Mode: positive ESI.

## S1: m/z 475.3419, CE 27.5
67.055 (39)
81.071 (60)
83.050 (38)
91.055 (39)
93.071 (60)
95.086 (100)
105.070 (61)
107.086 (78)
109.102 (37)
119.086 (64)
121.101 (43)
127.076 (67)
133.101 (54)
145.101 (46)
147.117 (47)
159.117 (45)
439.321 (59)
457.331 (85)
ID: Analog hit: 2alpha,3beta,12alpha,21,24(R),25-Hexahydroxylanost-8-ene | CC(C)(O)C(O)CCC(CO)C1CCC2(C)C3=C(CC(O)C12C)C1(C)CC(O)C(O)C(C)(C)C1CC3 | [M+H-2H2O]+ | delta +1.9793 | +O -CH2. 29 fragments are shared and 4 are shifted. That gives C29H47O5+. The scaffold is a hypothesis.

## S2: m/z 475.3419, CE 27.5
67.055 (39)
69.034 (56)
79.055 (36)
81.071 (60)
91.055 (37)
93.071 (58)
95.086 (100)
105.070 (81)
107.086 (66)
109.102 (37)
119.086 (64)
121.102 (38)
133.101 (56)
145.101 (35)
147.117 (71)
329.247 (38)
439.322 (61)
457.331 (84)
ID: Level 3: related to the [M+H]+ ion of Platicodigenin, CC1(C)CCC2(C(=O)O)C(O)CC3(C)C(=CCC4C5(C)CC(O)C(O)C(CO)(CO)C5CCC43C)C2C1, with -CH2O2 (-46.0055 Da). 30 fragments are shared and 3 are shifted. Formula C29H46O5, [M+H]+. The formula is firmer than the structure.

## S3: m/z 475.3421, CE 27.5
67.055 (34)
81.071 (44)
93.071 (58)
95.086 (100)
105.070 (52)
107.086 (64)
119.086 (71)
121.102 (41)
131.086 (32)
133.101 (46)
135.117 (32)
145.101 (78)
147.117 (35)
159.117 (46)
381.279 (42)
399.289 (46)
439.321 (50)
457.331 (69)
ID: Level 3: related to the [M+H]+ ion of 9-acetyl-17-hydroxy-10,14-dimethyl-20-oxahexacyclo[11.9.0.0<2,10>.0<4,9>.0<14, 19>.0<19,21>]docosane, CC(=O)C12CCCCC1CC1C3CC4OC45CC(O)CCC5(C)C3CCC12C, with +C4H8O2 (+88.0524 Da). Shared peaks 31, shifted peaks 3. So [M+H]+ of C29H46O5. The link is tentative.

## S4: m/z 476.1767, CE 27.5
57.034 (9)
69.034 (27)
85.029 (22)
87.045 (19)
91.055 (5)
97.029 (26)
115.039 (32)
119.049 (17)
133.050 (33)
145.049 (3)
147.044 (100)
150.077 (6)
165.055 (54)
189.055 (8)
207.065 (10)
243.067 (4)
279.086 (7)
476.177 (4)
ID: Level 3: related to the [M+NH4]+ ion of a known compound, O=C(O)CCc1cc2ccoc2cc1OC1OC(COC2OCC(O)(CO)C2O)C(O)C(O)C1O, with -C2H2O (-42.0106 Da). 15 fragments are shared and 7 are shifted. So [M+NH4]+ of C20H26O12. Treat the relationship as a lead only.

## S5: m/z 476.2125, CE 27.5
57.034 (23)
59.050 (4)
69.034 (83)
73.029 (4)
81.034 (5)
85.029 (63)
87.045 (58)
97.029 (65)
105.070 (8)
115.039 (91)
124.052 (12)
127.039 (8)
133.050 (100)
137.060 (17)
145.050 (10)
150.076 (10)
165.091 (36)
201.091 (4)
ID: C21H34NO11+; most likely C21H30O11 as [M+NH4]+. No structure assigned. Class: Organooxygen compounds.
Possible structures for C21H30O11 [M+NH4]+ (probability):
  0.50 2-Methoxy-4-allylphenyl 6-O-apio-furanosyl-glucopyranoside, C=CCc1ccc(OC2OC(COC3OCC(O)(CO)C3O)C(O)C(O)C2O)c(OC)c1
  0.04 Gein, C=CCc1ccc(OC2OC(COC3OCC(O)C(O)C3O)C(O)C(O)C2O)c(OC)c1
  0.46 not listed

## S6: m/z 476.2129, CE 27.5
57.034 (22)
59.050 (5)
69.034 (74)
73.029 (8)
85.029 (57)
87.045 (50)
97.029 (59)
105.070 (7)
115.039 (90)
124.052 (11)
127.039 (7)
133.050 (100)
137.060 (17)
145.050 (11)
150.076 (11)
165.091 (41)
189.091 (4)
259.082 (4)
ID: C21H34NO11+; most likely C21H30O11 as [M+NH4]+. No structure assigned. Class: Organooxygen compounds.
Possible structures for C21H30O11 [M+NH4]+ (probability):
  0.50 2-Methoxy-4-allylphenyl 6-O-apio-furanosyl-glucopyranoside, C=CCc1ccc(OC2OC(COC3OCC(O)(CO)C3O)C(O)C(O)C2O)c(OC)c1
  0.04 Gein, C=CCc1ccc(OC2OC(COC3OCC(O)C(O)C3O)C(O)C(O)C2O)c(OC)c1
  0.46 not listed

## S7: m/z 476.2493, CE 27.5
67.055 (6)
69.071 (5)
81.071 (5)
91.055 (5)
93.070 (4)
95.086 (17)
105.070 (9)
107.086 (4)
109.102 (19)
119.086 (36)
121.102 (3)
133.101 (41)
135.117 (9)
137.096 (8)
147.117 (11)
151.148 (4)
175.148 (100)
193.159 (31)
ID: C22H38NO10+; most likely C22H34O10 as [M+NH4]+. No structure assigned.
Possible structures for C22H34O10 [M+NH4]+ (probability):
  0.26 CC1=CC(=O)CC(C)(C)C1CCC(C)OC1OC(COC(=O)CC(=O)O)C(O)C(O)C1O
  0.74 not listed

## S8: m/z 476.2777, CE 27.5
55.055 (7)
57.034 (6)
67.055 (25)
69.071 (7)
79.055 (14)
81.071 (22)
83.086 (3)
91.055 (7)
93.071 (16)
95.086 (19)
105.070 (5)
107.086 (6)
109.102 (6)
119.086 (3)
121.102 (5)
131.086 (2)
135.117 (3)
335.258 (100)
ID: [M+H]+ of LPE 18:3, C23H42NO7P (rule-based lipid annotation).

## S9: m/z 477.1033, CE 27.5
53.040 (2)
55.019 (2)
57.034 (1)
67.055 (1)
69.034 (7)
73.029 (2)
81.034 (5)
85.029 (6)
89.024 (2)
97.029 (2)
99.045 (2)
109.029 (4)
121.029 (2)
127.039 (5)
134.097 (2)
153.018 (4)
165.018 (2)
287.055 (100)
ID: C22H21O12+; most likely C22H20O12 as [M+H]+. No structure assigned.
Possible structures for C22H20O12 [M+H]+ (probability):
  0.16 O=C(O)CC1OC(Oc2c(-c3ccc(O)cc3)oc3cc(O)cc(O)c3c2=O)C(O)C(O)C1O
  0.84 not listed

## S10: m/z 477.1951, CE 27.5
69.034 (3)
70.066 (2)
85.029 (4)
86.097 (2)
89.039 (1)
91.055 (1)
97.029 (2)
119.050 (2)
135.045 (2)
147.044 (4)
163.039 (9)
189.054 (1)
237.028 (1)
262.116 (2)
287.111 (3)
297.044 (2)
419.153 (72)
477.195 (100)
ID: Unknown.

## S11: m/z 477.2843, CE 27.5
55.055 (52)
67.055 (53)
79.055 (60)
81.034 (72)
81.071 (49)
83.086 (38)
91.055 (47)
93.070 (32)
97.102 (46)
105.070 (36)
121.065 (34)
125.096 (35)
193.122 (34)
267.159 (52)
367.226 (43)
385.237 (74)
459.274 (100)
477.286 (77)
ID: The ion is C27H41O7+.

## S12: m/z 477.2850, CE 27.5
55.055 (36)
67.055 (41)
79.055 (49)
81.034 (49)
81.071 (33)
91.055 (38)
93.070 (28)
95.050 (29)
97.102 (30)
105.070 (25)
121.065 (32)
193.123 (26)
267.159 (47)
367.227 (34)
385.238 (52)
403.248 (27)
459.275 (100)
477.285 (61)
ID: The ion is C27H41O7+.

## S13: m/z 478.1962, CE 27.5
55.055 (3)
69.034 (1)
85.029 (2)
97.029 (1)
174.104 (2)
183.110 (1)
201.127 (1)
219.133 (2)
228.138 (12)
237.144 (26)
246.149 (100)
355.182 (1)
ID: No annotation.

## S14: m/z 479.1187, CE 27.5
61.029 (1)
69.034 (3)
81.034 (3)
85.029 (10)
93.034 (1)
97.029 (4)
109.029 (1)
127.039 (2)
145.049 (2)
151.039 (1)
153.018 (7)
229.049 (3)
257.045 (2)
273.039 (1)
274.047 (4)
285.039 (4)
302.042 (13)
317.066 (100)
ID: C22H22O12, seen as [M+H]+. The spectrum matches Isorhamnetin-3-O-glucoside, C1(O)C(Oc2c(-c3ccc(O)c(OC)c3)oc3cc(O)cc(O)c3c2=O)OC(CO)C(O)C1O (MSI level 2). No standard was run, so an isomer is possible. Class: Phenylpropanoids and polyketides > Flavonoids.

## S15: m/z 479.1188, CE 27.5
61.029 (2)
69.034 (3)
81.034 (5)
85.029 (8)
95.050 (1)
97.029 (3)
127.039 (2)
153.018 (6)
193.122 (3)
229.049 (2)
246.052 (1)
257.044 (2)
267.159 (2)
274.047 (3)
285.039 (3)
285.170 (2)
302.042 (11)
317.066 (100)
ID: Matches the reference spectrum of Isorhamnetin-3-O-glucoside. Formula C22H22O12, ion [M+H]+, structure COc1cc(-c2oc3cc(O)cc(O)c3c(=O)c2OC2OC(CO)C(O)C(O)C2O)ccc1O. Stereochemistry is not determined. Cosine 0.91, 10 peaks.

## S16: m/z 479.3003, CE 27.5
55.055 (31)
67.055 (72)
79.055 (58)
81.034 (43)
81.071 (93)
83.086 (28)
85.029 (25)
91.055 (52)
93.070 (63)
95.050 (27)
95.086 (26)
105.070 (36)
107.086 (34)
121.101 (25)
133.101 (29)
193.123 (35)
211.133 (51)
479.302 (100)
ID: The ion is C27H43O7+.

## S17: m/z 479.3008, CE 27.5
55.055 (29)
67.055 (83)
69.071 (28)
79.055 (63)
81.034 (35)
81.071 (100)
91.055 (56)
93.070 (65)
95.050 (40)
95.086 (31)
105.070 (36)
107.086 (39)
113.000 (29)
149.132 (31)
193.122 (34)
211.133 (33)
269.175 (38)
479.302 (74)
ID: The ion is C27H43O7+.

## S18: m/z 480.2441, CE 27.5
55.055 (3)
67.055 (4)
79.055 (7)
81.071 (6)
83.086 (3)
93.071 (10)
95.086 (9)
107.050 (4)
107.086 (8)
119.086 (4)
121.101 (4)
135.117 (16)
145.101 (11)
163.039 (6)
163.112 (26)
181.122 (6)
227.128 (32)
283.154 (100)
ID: C21H38NO11+; most likely C21H34O11 as [M+NH4]+. No structure assigned.

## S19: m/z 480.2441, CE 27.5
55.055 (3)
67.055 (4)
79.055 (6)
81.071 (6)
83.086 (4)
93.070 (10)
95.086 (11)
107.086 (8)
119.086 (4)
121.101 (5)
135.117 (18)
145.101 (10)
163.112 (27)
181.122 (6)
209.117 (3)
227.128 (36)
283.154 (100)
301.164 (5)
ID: C21H38NO11+; most likely C21H34O11 as [M+NH4]+. No structure assigned.

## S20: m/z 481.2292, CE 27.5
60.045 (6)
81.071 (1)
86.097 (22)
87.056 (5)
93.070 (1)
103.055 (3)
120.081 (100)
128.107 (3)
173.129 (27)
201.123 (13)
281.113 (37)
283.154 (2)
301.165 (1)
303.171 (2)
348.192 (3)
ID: C22H33N4O8+; most likely C22H32N4O8 as [M+H]+. No structure assigned. Class: Polypeptides.
Possible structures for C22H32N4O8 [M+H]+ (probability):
  0.15 CC(C)CC(NC(=O)C(N)CO)C(=O)NC(Cc1ccccc1)C(=O)NC(CC(=O)O)C(=O)O (in silico)
  0.06 CCC(C)C(NC(=O)C(N)CO)C(=O)NC(Cc1ccccc1)C(=O)NC(CC(=O)O)C(=O)O (in silico)
  0.79 not listed

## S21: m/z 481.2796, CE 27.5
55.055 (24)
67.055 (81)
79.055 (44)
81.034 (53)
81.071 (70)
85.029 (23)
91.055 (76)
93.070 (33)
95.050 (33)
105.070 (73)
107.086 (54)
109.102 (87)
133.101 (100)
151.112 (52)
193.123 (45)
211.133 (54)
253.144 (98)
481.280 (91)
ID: The ion is C26H41O8+.

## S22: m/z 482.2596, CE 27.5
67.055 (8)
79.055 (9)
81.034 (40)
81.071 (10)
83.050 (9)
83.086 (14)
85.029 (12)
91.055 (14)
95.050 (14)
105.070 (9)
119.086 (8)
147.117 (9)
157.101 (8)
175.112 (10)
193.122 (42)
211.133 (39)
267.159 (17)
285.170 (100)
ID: C21H40NO11+; most likely C21H36O11 as [M+NH4]+. No structure assigned.

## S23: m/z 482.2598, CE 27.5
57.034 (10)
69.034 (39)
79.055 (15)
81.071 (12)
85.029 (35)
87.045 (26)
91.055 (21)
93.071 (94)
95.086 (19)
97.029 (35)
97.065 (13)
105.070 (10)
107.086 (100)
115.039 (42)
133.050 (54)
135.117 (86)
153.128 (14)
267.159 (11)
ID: Level 3: related to the [M+NH4]+ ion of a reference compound, CC1(C)C2CC=C(COC3OC(COC4OCC(O)(CO)C4O)C(O)C(O)C3O)C1C2, with +H2O (+18.0106 Da). (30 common, 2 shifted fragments) That gives C21H40NO11+. The scaffold is a hypothesis.

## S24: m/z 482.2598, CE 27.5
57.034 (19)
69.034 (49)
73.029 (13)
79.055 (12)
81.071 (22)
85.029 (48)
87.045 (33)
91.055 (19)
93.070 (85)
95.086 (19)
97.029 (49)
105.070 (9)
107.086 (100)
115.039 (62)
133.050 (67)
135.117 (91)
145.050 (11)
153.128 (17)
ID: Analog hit: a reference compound | CC(O)C=CC1C(C)CC(OC2OC(COC3OCC(O)(CO)C3O)C(O)C(O)C2O)CC1(C)C | [M+NH4]+ | delta -42.0470 | -C3H6. 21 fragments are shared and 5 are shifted. Ion C21H40NO11+, neutral C21H36O11. Treat the relationship as a lead only.

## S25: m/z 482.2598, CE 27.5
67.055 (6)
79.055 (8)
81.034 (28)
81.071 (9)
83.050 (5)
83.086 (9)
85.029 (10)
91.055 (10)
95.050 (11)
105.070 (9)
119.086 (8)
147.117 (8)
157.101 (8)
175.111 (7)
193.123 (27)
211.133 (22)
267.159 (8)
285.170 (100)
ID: C21H40NO11+; most likely C21H36O11 as [M+NH4]+. No structure assigned.

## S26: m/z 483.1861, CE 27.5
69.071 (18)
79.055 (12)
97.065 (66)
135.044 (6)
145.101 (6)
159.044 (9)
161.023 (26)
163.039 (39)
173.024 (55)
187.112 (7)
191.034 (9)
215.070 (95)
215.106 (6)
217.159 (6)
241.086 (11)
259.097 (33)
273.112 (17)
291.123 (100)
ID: C23H31O11+; most likely C23H30O11 as [M+H]+. No structure assigned.

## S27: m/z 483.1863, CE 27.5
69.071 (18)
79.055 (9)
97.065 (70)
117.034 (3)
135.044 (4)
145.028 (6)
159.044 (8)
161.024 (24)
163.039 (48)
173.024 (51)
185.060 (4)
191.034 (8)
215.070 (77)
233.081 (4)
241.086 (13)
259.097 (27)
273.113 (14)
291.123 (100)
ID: C23H31O11+; most likely C23H30O11 as [M+H]+. No structure assigned.

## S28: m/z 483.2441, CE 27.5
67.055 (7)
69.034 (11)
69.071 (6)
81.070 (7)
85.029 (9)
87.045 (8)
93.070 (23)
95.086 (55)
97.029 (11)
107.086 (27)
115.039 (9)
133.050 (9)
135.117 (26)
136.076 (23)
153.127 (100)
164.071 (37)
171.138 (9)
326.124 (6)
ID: C21H39O12+; most likely C21H38O12 as [M+H]+. No structure assigned.

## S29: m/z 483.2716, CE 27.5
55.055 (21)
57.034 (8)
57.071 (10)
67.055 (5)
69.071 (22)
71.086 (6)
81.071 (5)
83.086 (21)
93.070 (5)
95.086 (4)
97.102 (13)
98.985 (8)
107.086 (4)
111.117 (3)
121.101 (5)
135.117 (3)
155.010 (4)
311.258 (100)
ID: C22H44O9P+; most likely C22H43O9P as [M+H]+. No structure assigned. Class: Glycerophospholipids.

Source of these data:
Organism listed for the study: Gardenia jasminoides
Mass spectrometer: Q Exactive
Title: Reference metabolome of Gardenia jasminoides, several tissues, redundant spectra removed
